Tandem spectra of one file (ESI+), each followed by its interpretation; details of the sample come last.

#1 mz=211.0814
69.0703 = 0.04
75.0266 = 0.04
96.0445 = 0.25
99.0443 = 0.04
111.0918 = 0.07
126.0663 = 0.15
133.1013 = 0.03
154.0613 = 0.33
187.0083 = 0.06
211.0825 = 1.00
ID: Ion C8H11N4O3+, likely [M+H]+ of C8H10N4O3; structure open. Retention time: 1.2 min.
Structure candidates for C8H10N4O3 [M+H]+, most likely first: 1,3,7-trimethyluric acid, Cn1c(=O)c2c(nc(O)n2C)n(C)c1=O 0.27; 1,7,9-trimethyl-3H-purine-2,6,8-trione, Cn1c(=O)[nH]c2c(c1=O)n(C)c(=O)n2C 0.15; 1,3,9-trimethyluric acid, Cn1c(=O)c2[nH]c(=O)n(C)c2n(C)c1=O 0.07; something else 0.51
Annotated peaks: 211.0825 precursor; 154.0613 C6H8N3O2+ (loss of C2H3NO); 126.0663 C5H8N3O+ (loss of C3H3NO2); 111.0918 C6H11N2+ (loss of C2N2O3); 99.0443 C5H7O2+ (loss of C3H4N4O); 96.0445 C5H6NO+ (loss of C3H5N3O2); 69.0703 C5H9+ (loss of C3H2N4O3)

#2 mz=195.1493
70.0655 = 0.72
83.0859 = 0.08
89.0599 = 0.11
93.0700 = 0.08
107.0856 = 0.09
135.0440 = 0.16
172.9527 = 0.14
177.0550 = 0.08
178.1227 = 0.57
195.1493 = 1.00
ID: Tentative composition C11H19N2O+. Retention time: 1.2 min.
Annotated peaks: 195.1493 precursor; 178.1227 C11H16NO+ (loss of NH3); 107.0856 C8H11+ (loss of C3H8N2O); 93.0700 C7H9+ (loss of C4H10N2O); 83.0859 C6H11+ (loss of C5H8N2O); 70.0655 C4H8N+ (loss of C7H11NO)

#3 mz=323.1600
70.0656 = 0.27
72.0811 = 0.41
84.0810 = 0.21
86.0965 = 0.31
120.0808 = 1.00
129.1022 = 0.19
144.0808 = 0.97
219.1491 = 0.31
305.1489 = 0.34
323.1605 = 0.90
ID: The ion is C16H23N2O5+. Retention time: 1.3 min.
Annotated peaks: 323.1605 precursor; 305.1489 C16H21N2O4+ (loss of H2O); 219.1491 C13H19N2O+ (loss of C3H4O4); 144.0808 C10H10N+ (loss of C6H13NO5); 129.1022 C6H13N2O+ (loss of C10H10O4); 120.0808 C8H10N+; 86.0965 C5H12N+; 84.0810 C5H10N+; 72.0811 C4H10N+; 70.0656 C4H8N+

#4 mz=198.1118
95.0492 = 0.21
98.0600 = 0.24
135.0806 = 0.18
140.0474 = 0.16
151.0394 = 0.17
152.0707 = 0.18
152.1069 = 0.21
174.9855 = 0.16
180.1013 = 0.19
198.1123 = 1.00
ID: The ion is C10H16NO3+. Retention time: 1.3 min.
Annotated peaks: 198.1123 precursor; 180.1013 C10H14NO2+ (loss of H2O); 152.1069 C9H14NO+ (loss of CH2O2); 152.0707 C8H10NO2+ (loss of C2H6O); 140.0474 C7H8O3+•; 135.0806 C9H11O+ (loss of CH5NO2); 98.0600 C5H8NO+ (loss of C5H8O2); 95.0492 C6H7O+ (loss of C4H9NO2)

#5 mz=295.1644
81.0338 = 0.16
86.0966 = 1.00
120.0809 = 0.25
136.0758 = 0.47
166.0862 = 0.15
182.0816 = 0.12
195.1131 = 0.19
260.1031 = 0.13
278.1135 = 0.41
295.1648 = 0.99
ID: [M+H]+ of C15H22N2O4: H-Leu-Tyr-OH, CC(C)CC(N)C(=O)NC(Cc1ccc(O)cc1)C(=O)O, or an isomer much like it. Retention time: 1.4 min.
Structure candidates for C15H22N2O4 [M+H]+, most likely first: H-Leu-Tyr-OH, CC(C)CC(N)C(=O)NC(Cc1ccc(O)cc1)C(=O)O 0.43; Ile-Tyr, CCC(C)C(N)C(=O)NC(Cc1ccc(O)cc1)C(=O)O 0.07; something else 0.50
Annotated peaks: 295.1648 precursor; 195.1131 C10H15N2O2+ (loss of C5H8O2); 182.0816 C9H12NO3+ (loss of C6H11NO); 166.0862 C9H12NO2+ (loss of C6H11NO2); 136.0758 C8H10NO+ (loss of C7H13NO3); 120.0809 C8H10N+ (loss of C7H13NO4); 86.0966 C5H12N+; 81.0338 C5H5O+

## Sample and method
Sample origin: Homo sapiens
Acquired on: Q Exactive
Run details: method: C18 positive ESI, Q Exactive; clinical group: healthy; material: feces; extract: ethanol-water (9:1)
Dataset: Amerindians UrbanizationGradient
Repository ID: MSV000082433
